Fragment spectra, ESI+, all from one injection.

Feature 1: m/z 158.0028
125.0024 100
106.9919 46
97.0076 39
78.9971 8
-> Not annotated. Eluted at 2.4 min.

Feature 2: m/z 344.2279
89.0597 100 = C4H9O2+
133.0858 66 = C6H13O3+
327.2007 26 = C14H31O8+ (loss of NH3)
86.0964 21
231.1452 16
177.1122 15 = C8H17O4+ (loss of C6H17NO4)
70.0654 15
116.0706 14
84.0809 14
344.2306 9 = C14H34NO8+ (precursor)
72.0810 8
205.0909 5
200.0915 5
239.1487 5 = C10H23O6+ (loss of C4H11NO2)
87.0440 5 = C4H7O2+
326.1494 5
-> The ion is C14H34NO8+. Eluted at 2.4 min.

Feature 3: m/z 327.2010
89.0597 100 = C4H9O2+ (*CCOCCO)
133.0858 50 = C6H13O3+ (*CCOCCOCCO)
208.0287 11
205.0907 10
177.1121 8 = C8H17O4+ (*CCOCCOCCOCCO)
182.0494 7
327.2005 5 = C14H31O8+ (precursor)
-> heptaethylene glycol, OCCOCCOCCOCCOCCOCCOCCO; C14H30O8, [M+H]+. No standard was run. Eluted at 2.5 min.
Possible structures for C14H30O8 [M+H]+ (probability): heptaethylene glycol, OCCOCCOCCOCCOCCOCCOCCO 95%; other 5%

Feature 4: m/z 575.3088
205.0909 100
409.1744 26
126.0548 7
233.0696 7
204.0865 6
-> No annotation. Eluted at 2.5 min.

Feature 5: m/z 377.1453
243.0874 100 = C12H11N4O2+ (*n1c2nc(=O)nc(O)c-2nc2cc(C)c(C)cc21)
377.1449 92 = C17H21N4O6+ (precursor)
69.0337 12 = C4H5O+
99.0439 10 = C5H7O2+
172.0867 9 = C10H10N3+
57.0339 8 = C3H5O+
216.0768 6 = C11H10N3O2+ (loss of C6H11NO4)
244.0914 5
359.1347 5 = C17H19N4O5+ (loss of H2O)
71.0494 5 = C4H7O+
81.0336 4 = C5H5O+
-> Riboflavin, C17H20N4O6, [M+H]+, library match (level 2). SMILES Cc1cc2nc3c(O)nc(=O)nc-3n(CC(O)C(O)C(O)CO)c2cc1C A positional isomer or stereoisomer could give the same spectrum. Eluted at 2.5 min.

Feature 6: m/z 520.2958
89.0596 100 = C4H9O2+
133.0858 67 = C6H13O3+
371.2274 39 = C16H35O9+ (loss of C5H11NO4)
177.1120 19 = C8H17O4+
-> C21H46NO13+; most likely C21H42O13 as [M+NH4]+. No structure assigned. Likely class: Organooxygen compounds. Eluted at 2.5 min.
Possible structures for C21H42O13 [M+NH4]+ (probability): OCCOCCOCCOCCOCCOCCOCCOCCOC1OCC(O)C(O)C1O (in silico) 10%; OCCOCCOCCOCCOCCOCCOCCOCCOC1OC(CO)C(O)C1O (in silico) 5%; other 85%

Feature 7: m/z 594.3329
89.0597 100 = C4H9O2+
133.0858 65 = C6H13O3+
415.2537 24 = C18H39O10+ (loss of C6H13NO5)
177.1120 18 = C8H17O4+
87.0441 5 = C4H7O2+
-> C24H52NO15+; most likely C24H48O15 as [M+NH4]+. No structure assigned. Eluted at 2.5 min.
Possible structures for C24H48O15 [M+NH4]+ (probability): OCCOCCOCCOCCOCCOCCOCCOCCOCCOC1OC(CO)C(O)C(O)C1O (in silico) 21%; other 79%

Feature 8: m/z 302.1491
159.0916 100 = C10H11N2+ (loss of C6H9NO3)
285.1226 52 = C16H17N2O3+ (loss of NH3)
170.0599 27 = C11H8NO+ (loss of C5H12N2O2)
114.0549 23
116.0705 23
132.0807 23 = C9H10N+ (loss of C7H10N2O3)
70.0654 21
144.0807 17 = C10H10N+ (loss of C6H10N2O3)
130.0650 12
143.1178 10
86.0964 8
302.1490 7 = C16H20N3O3+ (precursor)
172.0755 7
171.0761 7
257.1280 5 = C15H17N2O2+ (loss of CH3NO)
160.0948 5
286.1257 5
-> Level 3: C16H19N3O3 | [M+H]+ | trp-pro or isomer | NC(Cc1c[nH]c2ccccc12)C(=O)N1CCCC1C(=O)O. Belongs to Organic acids and derivatives / Carboxylic acids and derivatives. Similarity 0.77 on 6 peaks. Eluted at 2.5 min.

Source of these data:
Organism or sample type: Homo sapiens
Mass spectrometer: Q Exactive
Study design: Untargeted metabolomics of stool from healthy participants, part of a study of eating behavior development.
Extract: ethanol-water (9:1)
Material: stool
Method: C18 RP-UHPLC, Q Exactive, positive mode
Clinical group: healthy
Project: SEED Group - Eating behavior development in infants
Keywords: Metabolomics
